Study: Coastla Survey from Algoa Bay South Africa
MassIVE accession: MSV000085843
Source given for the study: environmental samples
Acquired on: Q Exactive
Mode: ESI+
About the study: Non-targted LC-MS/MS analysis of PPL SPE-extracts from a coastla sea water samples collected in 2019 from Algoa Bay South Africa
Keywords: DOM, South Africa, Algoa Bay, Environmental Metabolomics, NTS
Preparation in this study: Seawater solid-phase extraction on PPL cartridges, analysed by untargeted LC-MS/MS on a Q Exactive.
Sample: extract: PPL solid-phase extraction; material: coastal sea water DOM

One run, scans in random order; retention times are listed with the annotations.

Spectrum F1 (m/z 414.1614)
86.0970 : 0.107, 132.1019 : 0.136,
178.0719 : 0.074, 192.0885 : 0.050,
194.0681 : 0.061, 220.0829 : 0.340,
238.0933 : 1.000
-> Ion C16H24N5O8+, likely [M+H]+ of C16H23N5O8; structure open. Class: Pteridines and derivatives. Confidence 0.96. Observed at 1.0 min.
Assigned peaks: 194.0681 C7H8N5O2+; 192.0885 C8H10N5O+; 132.1019 C6H14NO2+; 86.0970 C5H12N+

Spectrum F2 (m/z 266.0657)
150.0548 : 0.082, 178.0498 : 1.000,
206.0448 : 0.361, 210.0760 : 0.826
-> The ion is C12H12NO6+. Confidence 0.99. Observed at 3.9 min.
Assigned peaks: 210.0760 C10H12NO4+ (C2O2 lost); 206.0448 C10H8NO4+ (C2H4O2 lost); 178.0498 C9H8NO3+ (C3H4O3 lost); 150.0548 C8H8NO2+

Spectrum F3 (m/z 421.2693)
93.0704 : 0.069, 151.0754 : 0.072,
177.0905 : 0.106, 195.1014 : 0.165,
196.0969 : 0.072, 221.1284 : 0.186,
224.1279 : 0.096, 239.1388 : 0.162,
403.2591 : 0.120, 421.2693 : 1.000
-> The ion is C23H37N2O5+. Confidence 0.93. Observed at 6.2 min.
Assigned peaks: 421.2693 precursor; 403.2591 C23H35N2O4+ (H2O lost); 239.1388 C12H19N2O3+; 224.1279 C12H18NO3+; 221.1284 C12H17N2O2+; 196.0969 C10H14NO3+; 195.1014 C11H15O3+; 177.0905 C11H13O2+; 151.0754 C9H11O2+; 93.0704 C7H9+

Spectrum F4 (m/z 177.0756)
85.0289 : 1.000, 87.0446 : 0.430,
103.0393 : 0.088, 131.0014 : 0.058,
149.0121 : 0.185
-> Ion C7H13O5+, likely [M+H]+ of C7H12O5; structure open. Confidence 0.84. Observed at 1.2 min.
Assigned peaks: 103.0393 C4H7O3+ (C3H6O2 lost); 87.0446 C4H7O2+ (C3H6O3 lost); 85.0289 C4H5O2+ (C3H8O3 lost)

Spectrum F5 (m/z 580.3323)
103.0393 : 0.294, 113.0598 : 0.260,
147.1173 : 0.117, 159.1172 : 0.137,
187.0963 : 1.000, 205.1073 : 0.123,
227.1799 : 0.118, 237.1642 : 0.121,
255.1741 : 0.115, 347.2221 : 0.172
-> Ion C27H50NO12+, likely [M+NH4]+ of C27H46O12; structure open. Confidence 0.95. Observed at 6.0 min.
Assigned peaks: 255.1741 C18H23O+; 237.1642 C18H21+; 227.1799 C17H23+; 205.1073 C9H17O5+; 187.0963 C9H15O4+; 159.1172 C12H15+; 147.1173 C11H15+; 113.0598 C6H9O2+; 103.0393 C4H7O3+

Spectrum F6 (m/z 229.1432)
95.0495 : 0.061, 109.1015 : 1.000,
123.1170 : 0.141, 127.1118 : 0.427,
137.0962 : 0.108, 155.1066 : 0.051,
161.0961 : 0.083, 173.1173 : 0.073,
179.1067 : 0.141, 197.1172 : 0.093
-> Ion C12H21O4+, likely [M+H]+ of C12H20O4; structure open. Class: Keto acids and derivatives. Confidence 0.99. Observed at 6.5 min.
Assigned peaks: 197.1172 C11H17O3+ (CH4O lost); 179.1067 C11H15O2+ (CH6O2 lost); 173.1173 C9H17O3+ (C3H4O lost); 161.0961 C11H13O+ (CH8O3 lost); 155.1066 C9H15O2+ (C3H6O2 lost); 137.0962 C9H13O+ (C3H8O3 lost); 127.1118 C8H15O+; 123.1170 C9H15+; 109.1015 C8H13+; 95.0495 C6H7O+

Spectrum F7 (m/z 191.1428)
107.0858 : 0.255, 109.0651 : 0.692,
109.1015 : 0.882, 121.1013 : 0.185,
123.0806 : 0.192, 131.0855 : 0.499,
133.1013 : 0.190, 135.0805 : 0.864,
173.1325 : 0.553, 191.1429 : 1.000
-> The ion is C13H19O+. Confidence 1.00. Observed at 6.3 min.
Candidates for C13H18O [M+H]+, with the chance of each: 4-(2,6,6-trimethylcyclohex-2-en-1-ylidene)but-3-en-2-one, CC(=O)C=C=C1C(C)=CCCC1(C)C: 0.23; 4-(6,6-dimethyl-2-bicyclo[3.1.1]hept-2-enyl)but-3-en-2-one, CC(=O)C=CC1=CCC2CC1C2(C)C: 0.08; other: 0.69
Assigned peaks: 191.1429 precursor; 173.1325 C13H17+ (H2O lost); 135.0805 C9H11O+ (C4H8 lost); 131.0855 C10H11+ (C3H8O lost); 123.0806 C8H11O+ (C5H8 lost); 109.1015 C8H13+ (C5H6O lost); 109.0651 C7H9O+ (C6H10 lost); 107.0858 C8H11+ (C5H8O lost)

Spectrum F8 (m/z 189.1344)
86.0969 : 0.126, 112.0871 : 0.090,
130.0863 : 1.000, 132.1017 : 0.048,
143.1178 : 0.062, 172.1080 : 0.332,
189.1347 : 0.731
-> Ion C7H17N4O2+, likely [M+H]+ of C7H16N4O2; structure open. Class: Carboxylic acids and derivatives. Confidence 0.95. Observed at 1.7 min.
Candidates for C7H16N4O2 [M+H]+, with the chance of each: Arginine methyl ester, COC(=O)C(N)CCCN=C(N)N: 0.29; other: 0.71
Assigned peaks: 189.1347 precursor; 172.1080 C7H14N3O2+ (NH3 lost); 132.1017 C6H14NO2+ (CH3N3 lost); 130.0863 C6H12NO2+ (CH5N3 lost); 112.0871 C5H10N3+ (C2H7NO2 lost); 86.0969 C5H12N+

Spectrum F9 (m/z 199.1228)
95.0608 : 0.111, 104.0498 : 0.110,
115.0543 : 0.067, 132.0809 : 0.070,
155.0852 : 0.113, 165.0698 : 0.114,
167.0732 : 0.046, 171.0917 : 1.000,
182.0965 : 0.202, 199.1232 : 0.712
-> Ion C13H15N2+, likely [M+H]+ of C13H14N2; structure open. Confidence 0.74. Observed at 6.2 min.
Assigned peaks: 199.1232 precursor; 182.0965 C13H12N+ (NH3 lost); 171.0917 C11H11N2+ (C2H4 lost); 155.0852 C12H11+ (CH4N2 lost); 132.0809 C9H10N+ (C4H5N lost); 115.0543 C9H7+ (C4H8N2 lost); 104.0498 C7H6N+ (C6H9N lost); 95.0608 C5H7N2+

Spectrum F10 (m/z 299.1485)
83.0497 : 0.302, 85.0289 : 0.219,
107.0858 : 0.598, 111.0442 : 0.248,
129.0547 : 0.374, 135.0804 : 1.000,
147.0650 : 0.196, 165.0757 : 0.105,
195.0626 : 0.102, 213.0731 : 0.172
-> Ion C15H23O6+, likely [M+H]+ of C15H22O6; structure open. Confidence 0.97. Observed at 5.0 min.
Candidates for C15H22O6 [M+H]+, with the chance of each: Cc1ccc(C2OCC(O)C(C(O)C(O)CO)O2)cc1C: 0.17; Cc1ccc(C2OC(CO)C(O)C(C(O)CO)O2)cc1C: 0.08; Cc1ccc(C2OCC(O)C(C(O)C(O)CO)O2)c(C)c1: 0.06; other: 0.69
Assigned peaks: 165.0757 C6H13O5+; 147.0650 C6H11O4+; 135.0804 C9H11O+; 129.0547 C6H9O3+; 111.0442 C6H7O2+; 107.0858 C8H11+; 85.0289 C4H5O2+; 83.0497 C5H7O+

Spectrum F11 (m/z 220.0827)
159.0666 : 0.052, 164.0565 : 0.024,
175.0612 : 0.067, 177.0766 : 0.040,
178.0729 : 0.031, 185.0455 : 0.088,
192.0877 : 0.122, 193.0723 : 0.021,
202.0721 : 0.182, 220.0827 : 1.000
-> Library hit: CCC(=O)c1cnc2[nH]c(N)nc(=O)c2n1; C9H9N5O2; [M+H]+. Observed at 3.2 min.
Assigned peaks: 220.0827 precursor; 202.0721 C9H8N5O+ (H2O lost); 193.0723 C8H9N4O2+ (HCN lost); 192.0877 C8H10N5O+ (CO lost); 185.0455 C9H5N4O+ (H2O + NH3 lost); 178.0729 C7H8N5O+ (C2H2O lost); 177.0766 C8H9N4O+ (HNCO lost); 175.0612 C8H7N4O+ (CH3NO lost); 164.0565 C6H6N5O+ from *c1cnc2[nH]c(N)nc(=O)c2n1; 159.0666 C8H7N4+ (CH3NO2 lost)

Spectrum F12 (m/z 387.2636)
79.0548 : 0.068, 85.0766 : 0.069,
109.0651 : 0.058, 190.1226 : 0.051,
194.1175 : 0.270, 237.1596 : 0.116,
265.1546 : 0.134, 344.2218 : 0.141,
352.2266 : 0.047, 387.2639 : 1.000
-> The ion is C23H35N2O3+. Confidence 0.98. Observed at 6.7 min.
Assigned peaks: 387.2639 precursor; 352.2266 C23H30NO2+ (H2O + NH3 lost); 344.2218 C21H30NO3+ (C2H5N lost); 265.1546 C14H21N2O3+; 237.1596 C13H21N2O2+; 194.1175 C11H16NO2+; 190.1226 C12H16NO+; 109.0651 C7H9O+; 85.0766 C4H9N2+; 79.0548 C6H7+

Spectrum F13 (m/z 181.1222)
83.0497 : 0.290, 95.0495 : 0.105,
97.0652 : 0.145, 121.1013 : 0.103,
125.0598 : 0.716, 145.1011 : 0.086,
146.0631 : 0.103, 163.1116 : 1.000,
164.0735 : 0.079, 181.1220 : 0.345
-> The ion is C11H17O2+. Confidence 1.00. Observed at 4.3 min.
Assigned peaks: 181.1220 precursor; 163.1116 C11H15O+ (H2O lost); 145.1011 C11H13+ (2 H2O lost); 125.0598 C7H9O2+ (C4H8 lost); 97.0652 C6H9O+ (C5H8O lost); 95.0495 C6H7O+ (C5H10O lost); 83.0497 C5H7O+ (C6H10O lost)

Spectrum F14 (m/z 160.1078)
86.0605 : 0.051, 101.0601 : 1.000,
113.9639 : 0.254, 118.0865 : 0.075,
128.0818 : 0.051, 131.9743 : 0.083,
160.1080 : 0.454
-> Ion C6H14N3O2+, likely [M+H]+ of C6H13N3O2; structure open. Class: Carboxylic acids and derivatives. Confidence 0.99. Observed at 1.1 min.
Candidates for C6H13N3O2 [M+H]+, with the chance of each: Guanidinobutyric acid methyl ester, COC(=O)CCCNC(=N)N: 0.37; delta-guanidinovaleric acid, N=C(N)NCCCCC(=O)O: 0.07; other: 0.56
Assigned peaks: 160.1080 precursor; 128.0818 C5H10N3O+ (CH4O lost); 118.0865 C5H12NO2+ (CH2N2 lost); 101.0601 C5H9O2+ (CH5N3 lost); 86.0605 C4H8NO+ (C2H6N2O lost)

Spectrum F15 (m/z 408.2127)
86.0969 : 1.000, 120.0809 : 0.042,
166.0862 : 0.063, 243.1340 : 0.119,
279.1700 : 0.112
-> Ion C20H30N3O6+, likely [M+H]+ of C20H29N3O6; structure open. Class: Carboxylic acids and derivatives. Confidence 1.00. Observed at 4.8 min.
Candidates for C20H29N3O6 [M+H]+, with the chance of each: CC(C)CC(NC(=O)CCC(N)C(=O)O)C(=O)NC(Cc1ccccc1)C(=O)O (in silico): 0.20; CCC(C)C(NC(=O)CCC(N)C(=O)O)C(=O)NC(Cc1ccccc1)C(=O)O: 0.12; other: 0.68
Assigned peaks: 279.1700 C15H23N2O3+; 243.1340 C11H19N2O4+; 166.0862 C9H12NO2+; 120.0809 C8H10N+; 86.0969 C5H12N+

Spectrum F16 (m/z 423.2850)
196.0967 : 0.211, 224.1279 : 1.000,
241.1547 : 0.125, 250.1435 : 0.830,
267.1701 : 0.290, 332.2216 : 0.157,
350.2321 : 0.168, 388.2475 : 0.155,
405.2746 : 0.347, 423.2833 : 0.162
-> Ion C23H39N2O5+, likely [M+H]+ of C23H38N2O5; structure open. Confidence 0.78. Observed at 5.7 min.
Assigned peaks: 423.2833 precursor; 405.2746 C23H37N2O4+ (H2O lost); 350.2321 C20H32NO4+ (C3H7NO lost); 332.2216 C20H30NO3+ (C3H9NO2 lost); 267.1701 C14H23N2O3+; 250.1435 C14H20NO3+; 241.1547 C12H21N2O3+; 224.1279 C12H18NO3+; 196.0967 C10H14NO3+

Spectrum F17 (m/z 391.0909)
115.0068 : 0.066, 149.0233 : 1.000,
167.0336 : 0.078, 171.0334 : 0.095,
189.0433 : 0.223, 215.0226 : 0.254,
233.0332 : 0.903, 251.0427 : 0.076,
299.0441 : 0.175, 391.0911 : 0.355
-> Ion C14H12FN8O5+; neutral C14H11FN8O5, RDBE 13; structure open. Observed at 1.3 min.
Assigned peaks: 391.0911 precursor; 149.0233 C8H5O3+

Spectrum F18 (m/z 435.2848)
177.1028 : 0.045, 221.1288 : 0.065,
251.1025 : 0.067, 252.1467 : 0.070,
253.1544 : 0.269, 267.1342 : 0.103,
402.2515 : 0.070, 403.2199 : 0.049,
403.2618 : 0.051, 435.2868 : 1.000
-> Tentative composition C24H39N2O5+. Confidence 0.61. Observed at 6.6 min.
Assigned peaks: 435.2868 precursor; 402.2515 C23H34N2O4+•; 267.1342 C13H19N2O4+; 253.1544 C13H21N2O3+; 252.1467 C13H20N2O3+•; 251.1025 C12H15N2O4+; 221.1288 C12H17N2O2+; 177.1028 C10H13N2O+

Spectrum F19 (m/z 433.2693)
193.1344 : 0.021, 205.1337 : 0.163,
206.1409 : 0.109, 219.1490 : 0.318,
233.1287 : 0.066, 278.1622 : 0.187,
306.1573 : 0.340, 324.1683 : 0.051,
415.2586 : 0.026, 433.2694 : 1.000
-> Formula C24H36N2O5 ([M+H]+), rings plus double bonds: 8. No structure assigned. Observed at 6.4 min.
Assigned peaks: 433.2694 precursor; 415.2586 C24H35N2O4+ (H2O lost); 324.1683 C16H24N2O5+•; 306.1573 C16H22N2O4+•; 278.1622 C15H22N2O3+•; 233.1287 C13H17N2O2+; 219.1490 C13H19N2O+; 206.1409 C12H18N2O+•; 205.1337 C12H17N2O+; 193.1344 C11H17N2O+

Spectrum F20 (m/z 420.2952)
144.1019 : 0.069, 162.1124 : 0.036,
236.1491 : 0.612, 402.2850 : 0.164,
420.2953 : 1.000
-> Ion C21H42NO7+; neutral C21H41NO7, RDBE 2; structure open. Observed at 5.6 min.
Assigned peaks: 420.2953 precursor; 402.2850 C21H40NO6+ (H2O lost); 236.1491 C10H22NO5+; 162.1124 C7H16NO3+; 144.1019 C7H14NO2+

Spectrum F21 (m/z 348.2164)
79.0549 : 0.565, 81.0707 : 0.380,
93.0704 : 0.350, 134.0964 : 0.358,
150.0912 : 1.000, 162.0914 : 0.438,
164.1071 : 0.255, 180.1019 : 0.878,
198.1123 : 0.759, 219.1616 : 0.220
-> The ion is C20H30NO4+. Confidence 1.00. Observed at 6.8 min.
Assigned peaks: 219.1616 C14H21NO+•; 198.1123 C10H16NO3+; 180.1019 C10H14NO2+; 164.1071 C10H14NO+; 162.0914 C10H12NO+; 150.0912 C9H12NO+; 134.0964 C9H12N+; 93.0704 C7H9+; 81.0707 C6H9+; 79.0549 C6H7+

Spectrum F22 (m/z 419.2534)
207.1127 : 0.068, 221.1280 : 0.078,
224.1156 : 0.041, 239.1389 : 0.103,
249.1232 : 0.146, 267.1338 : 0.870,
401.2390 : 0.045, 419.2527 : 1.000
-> Tentative composition C23H35N2O5+. Confidence 0.53. Observed at 6.5 min.
Assigned peaks: 419.2527 precursor; 267.1338 C13H19N2O4+; 249.1232 C13H17N2O3+; 239.1389 C12H19N2O3+; 221.1280 C12H17N2O2+; 207.1127 C11H15N2O2+

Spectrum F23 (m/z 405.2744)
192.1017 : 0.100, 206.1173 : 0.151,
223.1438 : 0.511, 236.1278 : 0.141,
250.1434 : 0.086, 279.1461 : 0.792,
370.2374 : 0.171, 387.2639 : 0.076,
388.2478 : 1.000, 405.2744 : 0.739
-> The ion is C23H37N2O4+. Confidence 0.99. Observed at 6.5 min.
Assigned peaks: 405.2744 precursor; 388.2478 C23H34NO4+ (NH3 lost); 387.2639 C23H35N2O3+ (H2O lost); 370.2374 C23H32NO3+ (H2O + NH3 lost); 279.1461 C15H21NO4+•; 250.1434 C14H20NO3+; 236.1278 C13H18NO3+; 223.1438 C12H19N2O2+; 206.1173 C12H16NO2+; 192.1017 C11H14NO2+

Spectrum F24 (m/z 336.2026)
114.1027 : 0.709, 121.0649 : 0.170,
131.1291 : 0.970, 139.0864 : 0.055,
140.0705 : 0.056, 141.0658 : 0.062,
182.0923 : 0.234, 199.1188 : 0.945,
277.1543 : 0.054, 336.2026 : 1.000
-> Ion C16H26N5O3+, likely [M+H]+ of C16H25N5O3; structure open. Confidence 0.97. Observed at 3.0 min.
Candidates for C16H25N5O3 [M+H]+, with the chance of each: N=C(N)NCCCCNC(=O)CC(=O)NCCc1ccc(O)cc1 (in silico): 0.18; other: 0.82
Assigned peaks: 336.2026 precursor; 277.1543 C15H21N2O3+ (CH5N3 lost); 199.1188 C8H15N4O2+; 182.0923 C8H12N3O2+; 141.0658 C6H9N2O2+; 140.0705 C7H10NO2+; 139.0864 C7H11N2O+; 131.1291 C5H15N4+; 121.0649 C8H9O+; 114.1027 C5H12N3+

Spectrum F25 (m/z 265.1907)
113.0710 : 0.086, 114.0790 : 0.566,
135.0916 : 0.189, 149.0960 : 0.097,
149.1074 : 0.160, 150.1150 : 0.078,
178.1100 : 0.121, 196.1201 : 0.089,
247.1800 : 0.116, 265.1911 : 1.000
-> Tentative composition C15H25N2O2+. Confidence 0.84. Observed at 4.6 min.
Assigned peaks: 265.1911 precursor; 247.1800 C15H23N2O+ (H2O lost); 196.1201 C10H16N2O2+•; 178.1100 C10H14N2O+•; 150.1150 C9H14N2+•; 149.1074 C9H13N2+; 149.0960 C10H13O+; 135.0916 C8H11N2+; 113.0710 C5H9N2O+

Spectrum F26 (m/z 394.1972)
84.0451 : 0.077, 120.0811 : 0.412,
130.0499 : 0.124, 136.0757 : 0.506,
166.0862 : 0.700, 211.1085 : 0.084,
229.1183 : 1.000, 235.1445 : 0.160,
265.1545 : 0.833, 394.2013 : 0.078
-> Ion C19H28N3O6+, likely [M+H]+ of C19H27N3O6; structure open. Class: Carboxylic acids and derivatives. Confidence 0.99. Observed at 4.2 min.
Candidates for C19H27N3O6 [M+H]+, with the chance of each: CC(C)C(NC(=O)CCC(N)C(=O)O)C(=O)NC(Cc1ccccc1)C(=O)O (in silico): 0.12; other: 0.88
Assigned peaks: 394.2013 precursor; 265.1545 C14H21N2O3+; 235.1445 C13H19N2O2+; 229.1183 C10H17N2O4+; 211.1085 C10H15N2O3+; 166.0862 C9H12NO2+; 136.0757 C8H10NO+; 130.0499 C5H8NO3+; 120.0811 C8H10N+; 84.0451 C4H6NO+

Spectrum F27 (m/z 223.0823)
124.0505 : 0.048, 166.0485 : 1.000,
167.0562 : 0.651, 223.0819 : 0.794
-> Ion C9H11N4O3+, likely [M+H]+ of C9H10N4O3; structure open. Class: Pteridines and derivatives. Confidence 0.99. Observed at 2.7 min.
Candidates for C9H10N4O3 [M+H]+, with the chance of each: CCC(=O)C1=NC2C(O)=NC(O)=NC2=NC1 (in silico): 0.14; other: 0.86
Assigned peaks: 223.0819 precursor; 167.0562 C6H7N4O2+ (C3H4O lost); 166.0485 C6H6N4O2+•; 124.0505 C5H6N3O+ (C4H5NO2 lost)

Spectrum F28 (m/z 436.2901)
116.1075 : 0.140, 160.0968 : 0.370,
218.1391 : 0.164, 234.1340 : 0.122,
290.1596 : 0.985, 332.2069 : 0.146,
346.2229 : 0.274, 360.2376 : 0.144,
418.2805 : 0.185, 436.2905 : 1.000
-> Tentative composition C21H42NO8+. Confidence 0.51. Observed at 6.0 min.
Assigned peaks: 436.2905 precursor; 418.2805 C21H40NO7+ (H2O lost); 360.2376 C18H34NO6+ (C3H8O2 lost); 346.2229 C17H32NO6+ (C4H10O2 lost); 332.2069 C16H30NO6+; 290.1596 C13H24NO6+; 234.1340 C10H20NO5+; 218.1391 C10H20NO4+; 160.0968 C7H14NO3+; 116.1075 C6H14NO+

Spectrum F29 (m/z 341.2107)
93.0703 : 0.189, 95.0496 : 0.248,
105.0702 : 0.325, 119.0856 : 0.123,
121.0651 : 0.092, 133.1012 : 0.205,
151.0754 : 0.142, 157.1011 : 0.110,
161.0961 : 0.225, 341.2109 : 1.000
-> The ion is C22H29O3+. Confidence 1.00. Observed at 6.1 min.
Assigned peaks: 341.2109 precursor; 161.0961 C11H13O+; 157.1011 C12H13+; 151.0754 C9H11O2+; 121.0651 C8H9O+; 119.0856 C9H11+; 105.0702 C8H9+; 95.0496 C6H7O+; 93.0703 C7H9+

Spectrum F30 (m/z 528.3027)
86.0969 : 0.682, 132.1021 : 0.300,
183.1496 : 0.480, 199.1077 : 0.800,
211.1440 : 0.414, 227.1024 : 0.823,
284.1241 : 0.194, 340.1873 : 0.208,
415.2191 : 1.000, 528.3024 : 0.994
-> Ion C24H42N5O8+, likely [M+H]+ of C24H41N5O8; structure open. Class: Polypeptides. Confidence 1.00. Observed at 4.3 min.
Assigned peaks: 528.3024 precursor; 415.2191 C18H31N4O7+; 340.1873 C16H26N3O5+; 284.1241 C12H18N3O5+; 227.1024 C10H15N2O4+; 211.1440 C11H19N2O2+; 199.1077 C9H15N2O3+; 183.1496 C10H19N2O+; 132.1021 C6H14NO2+; 86.0969 C5H12N+

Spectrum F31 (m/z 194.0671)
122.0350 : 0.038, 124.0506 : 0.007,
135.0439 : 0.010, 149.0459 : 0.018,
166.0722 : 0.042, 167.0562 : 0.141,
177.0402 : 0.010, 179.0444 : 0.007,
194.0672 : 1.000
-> Ion C7H8N5O2+, likely [M+H]+ of C7H7N5O2; structure open. Class: Pteridines and derivatives. Confidence 1.00. Observed at 1.8 min.
Candidates for C7H7N5O2 [M+H]+, with the chance of each: 6-(hydroxymethyl)-2-imino-1H-pteridin-4-ol, N=c1nc(O)c2nc(CO)cnc2[nH]1: 0.43; 2-amino-3-methyl-5H-pteridine-4,6-dione, Cn1c(N)nc2ncc(=O)[nH]c2c1=O: 0.08; 2-amino-7-methyl-3,5-dihydropteridine-4,6-dione, Cc1nc2[nH]c(=N)nc(O)c2[nH]c1=O: 0.05; 2-amino-3-methyl-8H-pteridine-4,7-dione, Cn1c(N)nc2[nH]c(=O)cnc2c1=O: 0.03; other: 0.41
Assigned peaks: 194.0672 precursor; 177.0402 C7H5N4O2+ (NH3 lost); 167.0562 C6H7N4O2+ (HCN lost); 166.0722 C6H8N5O+ (CO lost); 149.0459 C6H5N4O+ (CH3NO lost); 124.0506 C5H6N3O+ (C2H2N2O lost); 122.0350 C5H4N3O+ (C2H4N2O lost)

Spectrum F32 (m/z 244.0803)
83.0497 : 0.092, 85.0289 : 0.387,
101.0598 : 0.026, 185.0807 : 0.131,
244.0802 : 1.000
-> Ion C9H11N5NaO2+, likely [M+Na]+ of C9H11N5O2; structure open. Class: Pteridines and derivatives. This ion alone may not settle the call. Confidence 0.92. Observed at 3.0 min.
Assigned peaks: 244.0802 precursor; 185.0807 C8H10N4Na+ (CHNO2 lost); 101.0598 C5H9O2+; 85.0289 C4H5O2+; 83.0497 C5H7O+

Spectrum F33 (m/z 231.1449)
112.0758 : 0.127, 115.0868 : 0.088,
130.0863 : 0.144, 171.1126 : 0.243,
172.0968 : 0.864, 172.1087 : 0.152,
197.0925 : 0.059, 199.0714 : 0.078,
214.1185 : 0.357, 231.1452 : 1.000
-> Ion C9H19N4O3+, likely [M+H]+ of C9H18N4O3; structure open. Class: Carboxylic acids and derivatives. Confidence 0.96. Observed at 1.0 min.
Candidates for C9H18N4O3 [M+H]+, with the chance of each: COC(=O)C(CCCN=C(N)N)NC(C)=O: 0.14; other: 0.86
Assigned peaks: 231.1452 precursor; 214.1185 C9H16N3O3+ (NH3 lost); 172.1087 C7H14N3O2+ (C2H5NO lost); 172.0968 C8H14NO3+ (CH5N3 lost); 171.1126 C8H15N2O2+ (CH4N2O lost); 130.0863 C6H12NO2+; 115.0868 C5H11N2O+; 112.0758 C6H10NO+

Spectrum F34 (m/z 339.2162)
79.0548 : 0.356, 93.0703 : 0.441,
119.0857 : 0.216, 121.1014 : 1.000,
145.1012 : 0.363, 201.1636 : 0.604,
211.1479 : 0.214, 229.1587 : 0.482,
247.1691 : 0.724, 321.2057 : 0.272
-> The ion is C19H31O5+. Confidence 1.00. Observed at 6.7 min.
Assigned peaks: 321.2057 C19H29O4+ (H2O lost); 247.1691 C16H23O2+ (C3H8O3 lost); 229.1587 C16H21O+; 211.1479 C16H19+; 201.1636 C15H21+; 145.1012 C11H13+; 119.0857 C9H11+; 93.0703 C7H9+; 79.0548 C6H7+

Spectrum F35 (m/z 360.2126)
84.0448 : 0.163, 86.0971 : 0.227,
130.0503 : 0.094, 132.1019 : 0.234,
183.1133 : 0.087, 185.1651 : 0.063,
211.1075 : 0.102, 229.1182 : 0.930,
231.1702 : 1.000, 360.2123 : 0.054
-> Ion C16H30N3O6+, likely [M+H]+ of C16H29N3O6; structure open. Class: Carboxylic acids and derivatives. Confidence 0.97. Observed at 3.8 min.
Assigned peaks: 360.2123 precursor; 231.1702 C11H23N2O3+; 229.1182 C10H17N2O4+; 211.1075 C10H15N2O3+; 185.1651 C10H21N2O+; 183.1133 C9H15N2O2+; 132.1019 C6H14NO2+; 130.0503 C5H8NO3+; 86.0971 C5H12N+; 84.0448 C4H6NO+
